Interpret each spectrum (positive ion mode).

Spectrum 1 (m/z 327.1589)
98.9845: 0.045
211.1114: 0.055 <C15H15O+>
238.0984: 0.088
239.1062: 0.274 <C16H15O2+>
240.1106: 0.067
241.1220: 0.078 <C16H17O2+>
253.1586: 0.024
257.1171: 0.018
266.1295: 0.033
281.1532: 0.603 <C19H21O2+>
282.1566: 0.150
283.1688: 0.193 <C19H23O2+>
284.1403: 0.021
284.1725: 0.040
299.1637: 1.000 <C19H23O3+>
300.1671: 0.269
301.1700: 0.026
327.1587: 0.481 <C20H23O4+ (precursor)>
Ion formula C20H23O4+; adduct and structure open. (p = 1.00). RT = 280 s

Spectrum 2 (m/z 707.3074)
87.0445: 0.193 <C4H7O2+>
105.0561: 0.029
107.0867: 0.026
133.1026: 0.024
155.0701: 1.000 <C8H11O3+>
156.0738: 0.074
173.0808: 0.139 <C8H13O4+>
191.0939: 0.043
241.1064: 0.122 <C12H17O5+>
259.1172: 0.155 <C12H19O6+>
277.1330: 0.035
345.1607: 0.070
355.1917: 0.015
357.2099: 0.029
373.1975: 0.061
374.2094: 0.024
375.2209: 0.033
447.3547: 0.025
Ion formula C32H51O17+; adduct and structure open. Class: Carboxylic acids and derivatives. (p = 1.00). RT = 281 s

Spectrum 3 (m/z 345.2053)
107.0859: 0.023
133.1011: 0.033
157.1010: 0.024
171.0804: 0.084 <C12H11O+>
203.1065: 1.000 <C13H15O2+>
204.1099: 0.161
215.1064: 0.049 <C14H15O2+>
227.1429: 0.080 <C16H19O+>
229.1222: 0.026
257.1169: 0.042 <C16H17O3+>
267.1741: 0.036
283.1682: 0.023
285.1842: 0.111 <C19H25O2+>
286.1874: 0.030
303.1224: 0.031
329.1740: 0.029
330.0722: 0.029
345.2049: 0.325 <C21H29O4+ (precursor)>
C21H29O4+; most likely C21H28O4 as [M+H]+. No structure assigned. Class: Prenol lipids. (p = 0.94). RT = 281 s.
Chance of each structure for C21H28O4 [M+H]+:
  Methyl 15-hydroxy-7-oxodehydroabietate, COC(=O)C1(C)CCCC2(C)c3ccc(C(C)(C)O)cc3C(=O)CC12: 38%
  COC(=O)C1(C)CCCC2(C)c3cc(OC)c(C(C)=O)cc3CCC12: 27%
  COC(=O)C1(C)CCCC2(C)c3cc(O)c(C(C)C)cc3C(=O)CC12: 5%
  something else: 30%

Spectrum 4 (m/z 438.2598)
81.0704: 0.090 <C6H9+>
83.0860: 0.091 <C6H11+>
93.0713: 0.045
95.0859: 0.114 <C7H11+>
97.0652: 0.046 <C6H9O+>
97.1016: 0.066 <C7H13+>
107.0858: 0.072 <C8H11+>
109.1014: 0.102 <C8H13+>
121.0286: 0.234 <C7H5O2+>
121.1013: 0.082
123.1184: 0.060
135.1168: 0.089 <C10H15+>
149.1324: 0.080 <C11H17+>
181.0494: 0.114 <C9H9O4+>
285.2421: 0.084 <C17H33O3+>
297.2112: 0.051
297.2421: 1.000 <C18H33O3+>
298.2455: 0.231
Fragments are those of a lysophosphatidylethanolamine. Mass fits LPE 15:1, C20H40NO7P, as [M+H]+. The chain is known only by its carbons and double bonds. RT = 285 s

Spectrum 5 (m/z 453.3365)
95.0859: 0.165 <C7H11+>
107.0858: 0.170 <C8H11+>
119.0857: 0.214 <C9H11+>
121.1013: 0.168
133.1012: 0.175
145.1011: 0.214 <C11H13+>
147.1167: 0.174 <C11H15+>
159.1167: 0.199 <C12H15+>
173.1323: 0.159 <C13H17+>
175.1480: 0.197 <C13H19+>
177.1636: 0.243 <C13H21+>
187.1480: 0.337 <C14H19+>
189.1636: 0.525 <C14H21+>
201.1636: 0.740 <C15H21+>
205.1585: 1.000 <C14H21O+>
206.1618: 0.184
407.3305: 0.328 <C29H43O+>
453.3366: 0.192 <C30H45O3+ (precursor)>
Ion formula C30H45O3+; adduct and structure open. (p = 1.00). RT = 287 s

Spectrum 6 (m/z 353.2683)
81.0704: 0.673 <C6H9+>
93.0713: 0.402
95.0859: 0.693 <C7H11+>
107.0858: 0.379 <C8H11+>
109.1015: 0.499 <C8H13+>
121.1013: 0.489
123.1170: 0.307 <C9H15+>
133.1012: 0.276
135.1169: 0.418 <C10H15+>
145.1012: 0.261 <C11H13+>
147.1169: 0.293 <C11H15+>
149.1324: 0.328 <C11H17+>
159.1169: 0.257 <C12H15+>
173.1324: 0.287 <C13H17+>
230.1399: 0.305
243.2106: 0.374 <C18H27+>
261.2210: 1.000 <C18H29O+>
262.2245: 0.272
Ion formula C21H37O4+; adduct and structure open. (p = 1.00). RT = 287 s

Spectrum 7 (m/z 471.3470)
107.0857: 0.133 <C8H11+>
119.0856: 0.178 <C9H11+>
121.1012: 0.150
133.1011: 0.148
145.1010: 0.135 <C11H13+>
147.1167: 0.301 <C11H15+>
159.1166: 0.141 <C12H15+>
175.1480: 0.163 <C13H19+>
177.1636: 0.235 <C13H21+>
187.1479: 0.386 <C14H19+>
189.1635: 0.329 <C14H21+>
201.1636: 0.990 <C15H21+>
202.1669: 0.183
203.1794: 0.155 <C15H23+>
205.1585: 1.000 <C14H21O+>
206.1617: 0.181
407.3304: 0.316 <C29H43O+>
425.3409: 0.177 <C29H45O2+>
Ion formula C30H47O4+; adduct and structure open. (p = 1.00). RT = 288 s.
Chance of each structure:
  euscaphic acid, CC1CCC2(C(=O)O)CCC3(C)C(=CCC4C5(C)CC(O)C(O)C(C)(C)C5CCC43C)C2C1(C)O as [M+H-H2O]+: 30%
  Goreishic acid I, CC1=C2C3=CCC4C5(C)CC(O)C(O)C(C)(C)C5CCC4(C)C3(C)CCC2(C(=O)O)CCC1C as [M+H]+: 4%
  3-Oxopomolic acid, CC1CCC2(C(=O)O)CCC3(C)C(=CCC4C5(C)CCC(=O)C(C)(C)C5CCC43C)C2C1(C)O as [M+H]+: 3%
  something else: 63%

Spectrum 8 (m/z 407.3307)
95.0859: 0.179 <C7H11+>
107.0858: 0.185 <C8H11+>
109.1014: 0.112 <C8H13+>
119.0857: 0.164 <C9H11+>
121.1013: 0.200
133.1011: 0.120
145.1010: 0.174 <C11H13+>
159.1167: 0.132 <C12H15+>
163.1116: 0.189 <C11H15O+>
173.1324: 0.167 <C13H17+>
175.1480: 0.183 <C13H19+>
177.1636: 0.307 <C13H21+>
187.1480: 0.394 <C14H19+>
189.1638: 0.120 <C14H21+>
201.1636: 0.444 <C15H21+>
205.1585: 1.000 <C14H21O+>
206.1618: 0.164
407.3306: 0.281 <C29H43O+ (precursor)>
Ion formula C29H43O+; adduct and structure open. (p = 0.97) Possibly an in-source product of scan 5. RT = 288 s

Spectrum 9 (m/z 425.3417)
95.0859: 0.429 <C7H11+>
107.0857: 0.396 <C8H11+>
119.0856: 0.371 <C9H11+>
121.1012: 0.373
133.1011: 0.322
135.1167: 0.300 <C10H15+>
145.1010: 0.309 <C11H13+>
147.1167: 0.587 <C11H15+>
159.1167: 0.281 <C12H15+>
163.1479: 0.288 <C12H19+>
175.1479: 0.303 <C13H19+>
177.1635: 0.310 <C13H21+>
187.1479: 0.589 <C14H19+>
189.1636: 0.334 <C14H21+>
201.1635: 1.000 <C15H21+>
203.1792: 0.679 <C15H23+>
205.1585: 0.645 <C14H21O+>
425.3409: 0.433 <C29H45O2+ (precursor)>
Ion formula C29H45O2+; adduct and structure open. (p = 1.00) May be an in-source fragment of scan 7. RT = 288 s

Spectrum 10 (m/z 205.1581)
95.0859: 0.357 <C7H11+>
107.0858: 0.562 <C8H11+>
113.9639: 0.243
119.0857: 0.400 <C9H11+>
121.1013: 0.602
133.1012: 0.318
135.1168: 0.254 <C10H15+>
145.1011: 0.514 <C11H13+>
147.1168: 0.253 <C11H15+>
148.0868: 0.265
149.0252: 0.210
163.1116: 0.346 <C11H15O+>
165.1136: 0.358
175.1481: 0.593 <C13H19+>
177.1637: 0.541 <C13H21+>
187.1479: 0.516 <C14H19+>
189.1637: 0.518
205.1585: 1.000 <C14H21O+ (precursor)>
Ion formula C14H21O+; adduct and structure open. (p = 1.00) Co-elutes with scan 5, which gives this ion as a fragment: possibly formed in the source. RT = 289 s

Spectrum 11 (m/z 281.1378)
81.0340: 0.048 <C5H5O+>
81.0704: 0.074 <C6H9+>
83.0497: 0.107 <C5H7O+>
85.0290: 0.094 <C4H5O2+>
91.0394: 0.064 <C3H7O3+>
93.0702: 0.047 <C7H9+>
95.0859: 0.072 <C7H11+>
99.0444: 0.054 <C5H7O2+>
107.0859: 0.495 <C8H11+>
108.0903: 0.049
109.1014: 0.060 <C8H13+>
111.0443: 0.095 <C6H7O2+>
119.0857: 0.101 <C9H11+>
121.1013: 0.039
129.0546: 0.117 <C6H9O3+>
135.0804: 1.000 <C9H11O+>
136.0838: 0.118
147.0652: 0.082 <C6H11O4+>
Ion formula C15H21O5+; adduct and structure open. (p = 0.99). RT = 290 s.
Chance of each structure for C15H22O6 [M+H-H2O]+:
  Cc1ccc(C2OC(CO)C(O)C(C(O)CO)O2)cc1C: 9%
  Cc1ccc(C2OCC(O)C(C(O)C(O)CO)O2)c(C)c1: 5%
  something else: 86%

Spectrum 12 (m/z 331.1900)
81.0704: 0.180 <C6H9+>
95.0859: 0.204 <C7H11+>
107.0858: 0.203 <C8H11+>
109.1014: 0.238 <C8H13+>
133.1012: 0.232
165.0909: 0.222 <C10H13O2+>
197.1325: 0.178 <C15H17+>
203.1065: 0.461 <C13H15O2+>
239.1789: 0.143 <C18H23+>
243.1376: 0.177 <C16H19O2+>
267.1740: 0.258 <C19H23O+>
269.1896: 0.316 <C19H25O+>
285.1844: 1.000 <C19H25O2+>
286.1878: 0.269
287.1999: 0.336 <C19H27O2+>
313.1794: 0.270 <C20H25O3+>
315.1950: 0.308
331.1888: 0.880 <C20H27O4+ (precursor)>
Ion formula C20H27O4+; adduct and structure open. (p = 1.00). RT = 291 s

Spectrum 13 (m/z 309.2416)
81.0704: 0.452 <C6H9+>
85.0653: 0.330 <C5H9O+>
95.0859: 0.501 <C7H11+>
109.1014: 0.398 <C8H13+>
111.1170: 0.269 <C8H15+>
113.0963: 0.283 <C7H13O+>
121.1013: 0.342
123.1169: 0.255 <C9H15+>
129.1274: 0.242 <C8H17O+>
135.1168: 0.579 <C10H15+>
137.1324: 0.238 <C10H17+>
149.1324: 0.775 <C11H17+>
163.1478: 0.254 <C12H19+>
245.2261: 0.698 <C18H29+>
263.2366: 1.000 <C18H31O+>
273.2206: 0.241 <C19H29O+>
291.2310: 0.416 <C19H31O2+>
309.2410: 0.302 <C19H33O3+ (precursor)>
Ion formula C19H33O3+; adduct and structure open. (p = 1.00). RT = 293 s

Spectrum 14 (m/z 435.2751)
81.0704: 0.115 <C6H9+>
83.0861: 0.113 <C6H11+>
95.0859: 0.141 <C7H11+>
97.1016: 0.155 <C7H13+>
107.0858: 0.071 <C8H11+>
109.1015: 0.092 <C8H13+>
111.1170: 0.076 <C8H15+>
121.1013: 0.146
133.1012: 0.091
135.1168: 0.128 <C10H15+>
147.0440: 1.000 <C9H7O2+>
147.1167: 0.074 <C11H15+>
148.0473: 0.107
165.0545: 0.250 <C9H9O3+>
210.1849: 0.087
217.1949: 0.195 <C16H25+>
235.2054: 0.185 <C16H27O+>
253.2160: 0.175 <C16H29O2+>
C25H39O6+; most likely C25H38O6 as [M+H]+. No structure assigned. (p = 0.97). RT = 295 s

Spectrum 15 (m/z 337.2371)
95.0859: 0.216 <C7H11+>
97.1015: 0.147 <C7H13+>
109.1014: 0.198 <C8H13+>
121.1013: 0.264
135.1168: 0.412 <C10H15+>
139.1116: 0.154 <C9H15O+>
147.1167: 0.162 <C11H15+>
149.1324: 0.403 <C11H17+>
161.1323: 0.242 <C12H17+>
255.2103: 0.225 <C19H27+>
273.2208: 0.382 <C19H29O+>
283.2052: 0.173 <C20H27O+>
291.2314: 1.000 <C19H31O2+>
292.2348: 0.273
301.2157: 0.940 <C20H29O2+>
302.2191: 0.269
319.2260: 0.227 <C20H31O3+>
337.2364: 0.317 <C20H33O4+ (precursor)>
C20H33O4+; most likely C20H32O4 as [M+H]+. No structure assigned. (p = 0.83). RT = 297 s

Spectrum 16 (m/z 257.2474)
81.0704: 0.771 <C6H9+>
82.0738: 0.052
83.0860: 0.593 <C6H11+>
85.0653: 0.056 <C5H9O+>
95.0859: 1.000 <C7H11+>
96.0893: 0.084
97.1015: 0.414 <C7H13+>
109.1014: 0.627 <C8H13+>
110.1048: 0.066
111.1170: 0.127 <C8H15+>
123.1169: 0.280 <C9H15+>
125.1325: 0.047 <C9H17+>
137.1324: 0.097 <C10H17+>
144.1746: 0.149
151.1480: 0.050
171.1166: 0.050
239.2366: 0.046 <C16H31O+>
257.2476: 0.065 <C16H33O2+ (precursor)>
C16H33O2+; most likely C16H32O2 as [M+H]+. No structure assigned. (p = 0.84). RT = 300 s

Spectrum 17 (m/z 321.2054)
81.0704: 0.265 <C6H9+>
95.0860: 0.340 <C7H11+>
107.0859: 0.332 <C8H11+>
109.1015: 0.354 <C8H13+>
121.1028: 0.237
133.1012: 0.245
147.1168: 0.242 <C11H15+>
159.1168: 0.286 <C12H15+>
161.1325: 0.231 <C12H17+>
171.1167: 0.392 <C13H15+>
173.1323: 0.275 <C13H17+>
257.1898: 1.000 <C18H25O+>
259.2050: 0.223 <C18H27O+>
275.2005: 0.621 <C18H27O2+>
285.1893: 0.222
299.0611: 0.284
303.2000: 0.337
303.2363: 0.226
C19H29O4+; most likely C19H28O4 as [M+H]+. No structure assigned. (p = 0.84). RT = 301 s

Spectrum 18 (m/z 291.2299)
81.0704: 0.151 <C6H9+>
95.0859: 0.204 <C7H11+>
105.0701: 0.142 <C8H9+>
109.1014: 0.169 <C8H13+>
133.1011: 0.735
135.1168: 0.176 <C10H15+>
147.1167: 0.632 <C11H15+>
149.1324: 0.147 <C11H17+>
151.1116: 0.274 <C10H15O+>
161.1324: 0.192 <C12H17+>
179.1065: 0.369 <C11H15O2+>
189.1635: 0.248 <C14H21+>
193.1222: 0.200 <C12H17O2+>
229.1586: 0.173 <C16H21O+>
245.2261: 1.000 <C18H29+>
246.2294: 0.240
247.1689: 0.349 <C16H23O2+>
291.2310: 0.363 <C19H31O2+ (precursor)>
Ion formula C19H31O2+; adduct and structure open. (p = 0.96). RT = 302 s

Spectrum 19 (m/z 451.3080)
81.0704: 0.208 <C6H9+>
83.0861: 0.152 <C6H11+>
93.0704: 0.068 <C7H9+>
95.0859: 0.264 <C7H11+>
97.1016: 0.122 <C7H13+>
107.0858: 0.085 <C8H11+>
109.1015: 0.242 <C8H13+>
119.0858: 0.068 <C9H11+>
121.1013: 0.095
123.1170: 0.102 <C9H15+>
133.1011: 0.117
135.1167: 0.071 <C10H15+>
145.0282: 0.174 <C9H5O2+>
159.1189: 0.064
177.0545: 1.000 <C10H9O3+>
178.0579: 0.120
195.0651: 0.139 <C10H11O4+>
210.1850: 0.110
C26H43O6+; most likely C26H42O6 as [M+H]+. No structure assigned. (p = 0.93). RT = 303 s

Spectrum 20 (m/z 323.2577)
81.0704: 0.289 <C6H9+>
83.0861: 0.218 <C6H11+>
95.0859: 0.425 <C7H11+>
99.0808: 0.240 <C6H11O+>
109.1014: 0.280 <C8H13+>
121.1013: 0.200
125.1325: 0.154 <C9H17+>
135.1168: 0.620 <C10H15+>
149.1324: 0.634 <C11H17+>
163.1479: 0.254 <C12H19+>
177.1636: 0.174 <C13H21+>
181.1221: 0.238 <C11H17O2+>
259.2417: 0.251 <C19H31+>
277.2523: 1.000 <C19H33O+>
278.2556: 0.258
287.2364: 0.199 <C20H31O+>
305.2469: 0.377 <C20H33O2+>
323.2574: 0.274 <C20H35O3+ (precursor)>
C20H35O3+; most likely C20H34O3 as [M+H]+. No structure assigned. (p = 0.86). RT = 304 s.
Chance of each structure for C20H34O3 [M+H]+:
  Imbricatolic Acid, C=C1CCC2C(C)(C(=O)O)CCCC2(C)C1CCC(C)CCO: 13%
  something else: 87%

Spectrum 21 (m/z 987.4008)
195.0627: 0.604 <C8H12NaO4+>
213.0731: 0.101 <C8H14NaO5+>
281.0992: 1.000 <C12H18NaO6+>
282.1026: 0.130
299.1095: 0.131 <C12H20NaO7+>
367.1359: 0.559 <C16H24NaO8+>
368.1392: 0.110
385.1467: 0.083 <C16H26NaO9+>
453.1730: 0.305 <C20H30NaO10+>
454.1762: 0.073
471.1831: 0.081 <C20H32NaO11+>
539.2094: 0.179
540.2120: 0.057
557.2205: 0.081
625.2485: 0.103
643.2560: 0.048 <C28H44NaO15+>
711.2821: 0.053 <C32H48NaO16+>
987.4018: 0.598 <C44H68NaO23+ (precursor)>
C44H68NaO23+; most likely C44H68O23 as [M+Na]+. No structure assigned. (p = 0.94). RT = 304 s.
Chance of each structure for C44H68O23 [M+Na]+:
  CC(O)CC(=O)OC(C)CC(=O)OC(C)CC(=O)OC(C)CC(=O)OC(C)CC(=O)OC(C)CC(=O)OC(C)CC(=O)OC(C)CC(=O)OC(C)CC(=O)OC(C)CC(=O)OC(C)CC(=O)O (in silico): 22%
  something else: 78%

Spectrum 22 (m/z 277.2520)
79.0548: 0.254 <C6H7+>
81.0704: 0.921 <C6H9+>
83.0860: 0.171 <C6H11+>
93.0703: 0.469 <C7H9+>
95.0859: 1.000 <C7H11+>
107.0858: 0.411 <C8H11+>
109.1014: 0.562 <C8H13+>
121.1013: 0.566
123.0806: 0.206 <C8H11O+>
123.1169: 0.305 <C9H15+>
133.1012: 0.169
135.1168: 0.612 <C10H15+>
137.1325: 0.163 <C10H17+>
149.0233: 0.303
149.1324: 0.598 <C11H17+>
163.1479: 0.182 <C12H19+>
231.1742: 0.266
277.2517: 0.238 <C19H33O+ (precursor)>
Ion formula C19H33O+; adduct and structure open. (p = 1.00). RT = 305 s.
Chance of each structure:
  CCCCCC(O)C=CC=CCCCCCCCC(C)=O as [M+H-H2O]+ (in silico): 12%
  5alpha-Androstan-3beta-ol, CC12CCCC1C1CCC3CC(O)CCC3(C)C1CC2 as [M+H]+: 3%
  something else: 85%

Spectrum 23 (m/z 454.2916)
81.0704: 0.108 <C6H9+>
83.0861: 0.057 <C6H11+>
85.1017: 0.085 <C6H13+>
93.0703: 0.048 <C7H9+>
95.0859: 0.147 <C7H11+>
107.0858: 0.071 <C8H11+>
109.1014: 0.121 <C8H13+>
119.0857: 0.049 <C9H11+>
121.1013: 0.066
123.1168: 0.060 <C9H15+>
133.1012: 0.084
135.1168: 0.059 <C10H15+>
147.1167: 0.049 <C11H15+>
173.1322: 0.050 <C13H17+>
210.1851: 0.127 <C13H24NO+>
313.2396: 0.051
313.2733: 1.000 <C19H37O3+>
314.2767: 0.263
Fragments are those of a lysophosphatidylethanolamine. Mass fits LPE 16:0, C21H44NO7P, as [M+H]+. RT = 305 s

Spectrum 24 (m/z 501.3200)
81.0704: 0.343 <C6H9+>
93.0703: 0.425 <C7H9+>
95.0870: 0.465
107.0858: 0.625 <C8H11+>
109.1015: 0.503 <C8H13+>
119.0857: 0.356 <C9H11+>
121.1013: 0.438
133.1029: 0.592
135.1168: 0.638 <C10H15+>
147.1169: 0.314 <C11H15+>
149.0961: 0.404 <C10H13O+>
159.1189: 0.311
187.1117: 0.339 <C13H15O+>
251.1798: 0.375 <C19H23+>
269.1896: 0.466 <C19H25O+>
297.1845: 1.000 <C20H25O2+>
315.1947: 0.667 <C20H27O3+>
501.3195: 0.385 <C30H45O6+ (precursor)>
Ion formula C30H45O6+; adduct and structure open. Class: Prenol lipids. (p = 0.92). RT = 305 s

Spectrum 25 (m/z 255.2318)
81.0704: 0.771 <C6H9+>
83.0860: 1.000 <C6H11+>
85.1017: 0.398 <C6H13+>
93.0703: 0.426 <C7H9+>
95.0859: 0.717 <C7H11+>
97.0652: 0.407 <C6H9O+>
97.1015: 0.772 <C7H13+>
107.0858: 0.548 <C8H11+>
109.1014: 0.511 <C8H13+>
121.1013: 0.683
123.1169: 0.371 <C9H15+>
135.1168: 0.786 <C10H15+>
139.1116: 0.381 <C9H15O+>
144.1745: 0.519
149.1324: 0.673
163.1479: 0.498
219.2105: 0.966 <C16H27+>
237.2211: 0.469 <C16H29O+>
Ion formula C16H31O2+; adduct and structure open. (p = 1.00). RT = 308 s

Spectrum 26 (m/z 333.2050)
95.0859: 0.107 <C7H11+>
107.0858: 0.111 <C8H11+>
109.1014: 0.136 <C8H13+>
121.1013: 0.092
133.1011: 0.096
159.1167: 0.092 <C12H15+>
199.1480: 0.090 <C15H19+>
241.1947: 0.091 <C18H25+>
253.1948: 0.093 <C19H25+>
269.1895: 0.293 <C19H25O+>
270.1927: 0.083
271.2048: 0.158 <C19H27O+>
287.2000: 0.396 <C19H27O2+>
288.2035: 0.102
299.2000: 0.103
315.1951: 0.289 <C20H27O3+>
316.1988: 0.082
333.2046: 1.000 <C20H29O4+ (precursor)>
Ion formula C20H29O4+; adduct and structure open. (p = 1.00). RT = 308 s

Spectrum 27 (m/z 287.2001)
85.0653: 0.211 <C5H9O+>
95.0859: 0.176 <C7H11+>
107.0858: 0.162 <C8H11+>
109.1015: 0.201 <C8H13+>
133.1012: 0.184
159.1167: 0.186 <C12H15+>
161.0596: 0.211 <C10H9O2+>
171.0803: 0.253 <C12H11O+>
185.1323: 0.172 <C14H17+>
213.1272: 0.513 <C15H17O+>
227.1428: 0.471 <C16H19O+>
241.1948: 0.285 <C18H25+>
243.1378: 0.185 <C16H19O2+>
243.2104: 0.335 <C18H27+>
269.1897: 0.591 <C19H25O+>
270.1928: 0.185
271.2094: 0.156
287.2002: 1.000 <C19H27O2+ (precursor)>
Ion formula C19H27O2+; adduct and structure open. (p = 1.00). RT = 309 s

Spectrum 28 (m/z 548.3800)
81.0704: 0.047 <C6H9+>
84.0449: 0.185 <C4H6NO+>
95.0860: 0.050 <C7H11+>
96.0448: 0.183 <C5H6NO+>
107.0858: 0.066 <C8H11+>
126.0550: 0.384 <C6H8NO2+>
135.1167: 0.063 <C10H15+>
144.0654: 1.000 <C6H10NO3+>
145.0691: 0.067
236.1641: 0.066 <C14H22NO2+>
248.1640: 0.049 <C15H22NO2+>
254.1749: 0.101 <C14H24NO3+>
266.1747: 0.333 <C15H24NO3+>
267.1781: 0.073
296.1853: 0.093 <C16H26NO4+>
314.1957: 0.264 <C16H28NO5+>
315.1985: 0.065
530.3687: 0.094 <C28H52NO8+>
C28H54NO9+; most likely C28H53NO9 as [M+H]+. No structure assigned. (p = 0.96). RT = 311 s

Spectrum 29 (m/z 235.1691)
81.0704: 0.015 <C6H9+>
93.0702: 0.009 <C7H9+>
95.0860: 0.015 <C7H11+>
107.0857: 0.009 <C8H11+>
109.1012: 0.011 <C8H13+>
119.0858: 0.008
121.1012: 0.012
123.0441: 0.011 <C7H7O2+>
133.1012: 0.010
135.1166: 0.012 <C10H15+>
147.1168: 0.007
161.1323: 0.007
179.1065: 0.223 <C11H15O2+>
180.1098: 0.031
189.1635: 0.009 <C14H21+>
217.1935: 0.006
219.2110: 0.009
235.1690: 1.000 <C15H23O2+ (precursor)>
Ion formula C15H23O2+; adduct and structure open. (p = 1.00). RT = 312 s

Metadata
Study organism: Homo sapiens
Instrument: Q Exactive
Preparation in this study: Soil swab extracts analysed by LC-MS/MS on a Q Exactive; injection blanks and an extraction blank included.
This injection: material: soil beneath corpse left hip; health: pre rupture; setting: pine forest; treatment: corpse decomposition; time: 0 days since placement
Dataset: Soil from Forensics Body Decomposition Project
Keywords: Corpse, Swab, Decomposition
Repository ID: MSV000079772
